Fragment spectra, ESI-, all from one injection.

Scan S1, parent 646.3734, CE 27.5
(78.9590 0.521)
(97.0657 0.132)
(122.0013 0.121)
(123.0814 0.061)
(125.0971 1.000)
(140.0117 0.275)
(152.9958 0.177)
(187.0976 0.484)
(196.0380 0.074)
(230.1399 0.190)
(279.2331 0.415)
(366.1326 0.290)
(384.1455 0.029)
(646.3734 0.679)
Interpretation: Composition C32H57NO10P-; not identified further. Class: Glycerophospholipids. Confidence 1.00.
Peak formulas, by exact mass: 646.3734 precursor; 366.1326 C14H25NO8P-; 279.2331 C18H31O2-; 230.1399 C11H20NO4-; 196.0380 C5H11NO5P-; 187.0976 C9H15O4-; 152.9958 C3H6O5P-; 140.0117 C2H7NO4P-; 125.0971 C8H13O-; 123.0814 C8H11O-; 122.0013 C2H5NO3P-; 97.0657 C6H9O-; 78.9590 O3P-

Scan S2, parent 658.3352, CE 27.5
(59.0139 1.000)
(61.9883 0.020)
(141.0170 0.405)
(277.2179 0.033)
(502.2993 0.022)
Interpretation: Unassigned.

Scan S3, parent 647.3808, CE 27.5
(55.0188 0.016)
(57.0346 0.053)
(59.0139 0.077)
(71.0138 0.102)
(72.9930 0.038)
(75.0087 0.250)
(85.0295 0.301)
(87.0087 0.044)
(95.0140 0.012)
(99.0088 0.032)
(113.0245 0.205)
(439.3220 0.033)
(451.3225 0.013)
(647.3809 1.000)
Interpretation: Olean-12-en-28-oic acid, 3-(beta-D-glucopyranuronosyloxy)-23-hydroxy-, (3beta,5xi,9xi,18xi)-, C36H56O10, [M-H]-, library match (level 2). SMILES CC1(C)CCC2(C(=O)O)CCC3(C)C(=CCC4C5(C)CCC(OC6OC(C(=O)O)C(O)C(O)C6O)C(C)(CO)C5CCC43C)C2C1 A positional isomer or stereoisomer could give the same spectrum. Compound class: Lipids and lipid-like molecules > Prenol lipids. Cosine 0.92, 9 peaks.
Peak formulas, by exact mass: 647.3809 precursor; 113.0245 C5H5O3-; 99.0088 C4H3O3-; 87.0087 C3H3O3-; 85.0295 C4H5O2-; 75.0087 C2H3O3-; 72.9930 C2HO3-; 71.0138 C3H3O2-; 59.0139 C2H3O2-; 57.0346 C3H5O-

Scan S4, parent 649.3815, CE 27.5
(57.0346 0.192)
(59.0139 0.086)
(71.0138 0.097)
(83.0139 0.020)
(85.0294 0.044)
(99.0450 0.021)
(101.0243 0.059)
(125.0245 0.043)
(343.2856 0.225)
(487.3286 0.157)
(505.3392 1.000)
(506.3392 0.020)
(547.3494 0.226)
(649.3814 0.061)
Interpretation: Likely formula C32H58O13 ([M-H]-, ion C32H57O13-). Confidence 0.94.
Peak formulas, by exact mass: 649.3814 precursor; 547.3494 C28H51O10-; 505.3392 C26H49O9-; 487.3286 C26H47O8-; 343.2856 C20H39O4-; 125.0245 C6H5O3-; 101.0243 C4H5O3-; 85.0294 C4H5O2-; 71.0138 C3H3O2-; 59.0139 C2H3O2-; 57.0346 C3H5O-

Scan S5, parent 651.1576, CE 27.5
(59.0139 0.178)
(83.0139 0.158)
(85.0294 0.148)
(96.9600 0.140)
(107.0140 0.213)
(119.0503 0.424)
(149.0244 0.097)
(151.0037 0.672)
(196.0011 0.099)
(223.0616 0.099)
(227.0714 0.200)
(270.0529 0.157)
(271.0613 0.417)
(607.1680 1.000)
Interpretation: Likely formula C29H32O17 ([M-H]-, ion C29H31O17-). Class: Flavonoids. Confidence 0.95.
Peak formulas, by exact mass: 607.1680 C28H31O15-; 271.0613 C15H11O5-; 270.0529 C15H10O5-•; 227.0714 C14H11O3-; 223.0616 C11H11O5-; 149.0244 C8H5O3-; 119.0503 C8H7O-; 85.0294 C4H5O2-; 83.0139 C4H3O2-; 59.0139 C2H3O2-

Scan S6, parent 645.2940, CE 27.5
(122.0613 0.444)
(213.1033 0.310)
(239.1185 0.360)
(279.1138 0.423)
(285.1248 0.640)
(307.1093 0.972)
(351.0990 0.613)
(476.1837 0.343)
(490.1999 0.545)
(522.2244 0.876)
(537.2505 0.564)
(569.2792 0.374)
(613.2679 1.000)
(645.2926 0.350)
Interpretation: Likely formula C35H42N4O8 ([M-H]-, ion C35H41N4O8-). Class: Tetrapyrroles and derivatives. Confidence 0.99.
Peak formulas, by exact mass: 645.2926 precursor; 613.2679 C34H37N4O7-; 522.2244 C28H32N3O7-; 490.1999 C32H28NO4-; 351.0990 C19H15N2O5-; 307.1093 C18H15N2O3-; 285.1248 C16H17N2O3-; 279.1138 C17H15N2O2-; 239.1185 C15H15N2O-; 213.1033 C13H13N2O-; 122.0613 C7H8NO-

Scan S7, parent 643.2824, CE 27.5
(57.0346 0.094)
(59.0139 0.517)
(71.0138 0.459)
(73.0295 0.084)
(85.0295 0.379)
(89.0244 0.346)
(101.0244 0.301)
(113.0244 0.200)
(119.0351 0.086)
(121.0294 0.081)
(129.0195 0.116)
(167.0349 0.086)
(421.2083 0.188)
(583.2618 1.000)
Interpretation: Composition C27H47O17-; not identified further. Confidence 0.99.
Peak formulas, by exact mass: 583.2618 C25H43O15-; 421.2083 C19H33O10-; 167.0349 C8H7O4-; 129.0195 C5H5O4-; 121.0294 C7H5O2-; 119.0351 C4H7O4-; 113.0244 C5H5O3-; 101.0244 C4H5O3-; 89.0244 C3H5O3-; 85.0295 C4H5O2-; 73.0295 C3H5O2-; 71.0138 C3H3O2-; 59.0139 C2H3O2-; 57.0346 C3H5O-

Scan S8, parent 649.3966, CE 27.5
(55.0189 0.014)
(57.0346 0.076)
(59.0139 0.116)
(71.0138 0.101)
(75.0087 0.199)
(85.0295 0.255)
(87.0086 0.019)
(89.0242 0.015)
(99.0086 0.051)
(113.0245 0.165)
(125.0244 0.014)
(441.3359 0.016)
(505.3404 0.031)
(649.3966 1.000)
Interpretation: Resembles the [M-H]- spectrum of Monoglucuronylglycyrrhetinic acid (CC1(C(=O)O)CCC2(C)CCC3(C)C(=CC(=O)C4C5(C)CCC(OC6OC(C(=O)O)C(O)C(O)C6O)C(C)(C)C5CCC43C)C2C1, m/z 645.3644); the precursor differs by +H4. 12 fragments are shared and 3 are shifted. Formula C36H58O10, [M-H]-. Likely change: four more hydrogens. The formula is firmer than the structure.
Peak formulas, by exact mass: 649.3966 precursor; 113.0245 C5H5O3-; 99.0086 C4H3O3-; 89.0242 C3H5O3-; 87.0086 C3H3O3-; 85.0295 C4H5O2-; 75.0087 C2H3O3-; 71.0138 C3H3O2-; 59.0139 C2H3O2-; 57.0346 C3H5O-; 55.0189 C3H3O-

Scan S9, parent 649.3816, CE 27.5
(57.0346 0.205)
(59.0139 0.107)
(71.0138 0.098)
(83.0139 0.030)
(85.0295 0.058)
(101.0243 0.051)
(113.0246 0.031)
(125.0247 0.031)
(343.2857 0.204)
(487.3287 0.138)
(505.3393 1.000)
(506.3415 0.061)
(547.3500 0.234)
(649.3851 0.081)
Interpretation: Likely formula C32H58O13 ([M-H]-, ion C32H57O13-). Confidence 0.95.
Peak formulas, by exact mass: 649.3851 precursor; 547.3500 C28H51O10-; 505.3393 C26H49O9-; 487.3287 C26H47O8-; 343.2857 C20H39O4-; 101.0243 C4H5O3-; 85.0295 C4H5O2-; 71.0138 C3H3O2-; 59.0139 C2H3O2-; 57.0346 C3H5O-

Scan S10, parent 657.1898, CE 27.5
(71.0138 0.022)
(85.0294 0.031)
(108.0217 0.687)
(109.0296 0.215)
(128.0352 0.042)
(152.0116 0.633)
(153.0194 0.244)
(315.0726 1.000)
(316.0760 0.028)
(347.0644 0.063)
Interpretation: No confident match or formula.

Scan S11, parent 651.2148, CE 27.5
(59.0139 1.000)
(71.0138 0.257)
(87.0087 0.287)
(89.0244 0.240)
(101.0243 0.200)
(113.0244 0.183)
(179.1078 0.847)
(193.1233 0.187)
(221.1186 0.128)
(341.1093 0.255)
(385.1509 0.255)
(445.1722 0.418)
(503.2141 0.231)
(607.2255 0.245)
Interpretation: Best ion formula, uncertain: C27H39O18-. Confidence 0.61.
Peak formulas, by exact mass: 607.2255 C26H39O16-; 503.2141 C23H35O12-; 445.1722 C20H29O11-; 385.1509 C18H25O9-; 341.1093 C12H21O11-; 221.1186 C13H17O3-; 193.1233 C12H17O2-; 179.1078 C11H15O2-; 113.0244 C5H5O3-; 101.0243 C4H5O3-; 89.0244 C3H5O3-; 87.0087 C3H3O3-; 71.0138 C3H3O2-; 59.0139 C2H3O2-

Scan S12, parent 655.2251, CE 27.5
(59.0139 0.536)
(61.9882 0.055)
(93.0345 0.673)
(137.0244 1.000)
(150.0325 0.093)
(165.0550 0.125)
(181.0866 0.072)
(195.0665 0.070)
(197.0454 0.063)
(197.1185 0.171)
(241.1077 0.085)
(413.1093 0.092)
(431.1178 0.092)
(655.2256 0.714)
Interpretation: Likely formula C30H40O16 ([M-H]-, ion C30H39O16-). Confidence 0.93.
Peak formulas, by exact mass: 655.2256 precursor; 431.1178 C18H23O12-; 413.1093 C18H21O11-; 241.1077 C12H17O5-; 197.1185 C11H17O3-; 197.0454 C9H9O5-; 195.0665 C10H11O4-; 181.0866 C10H13O3-; 165.0550 C9H9O3-; 137.0244 C7H5O3-; 93.0345 C6H5O-; 59.0139 C2H3O2-

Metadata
Study organism: Glycine max
Mass spectrometer: Q Exactive
Title: Reference metabolome of Glycine max, several tissues, redundant spectra removed
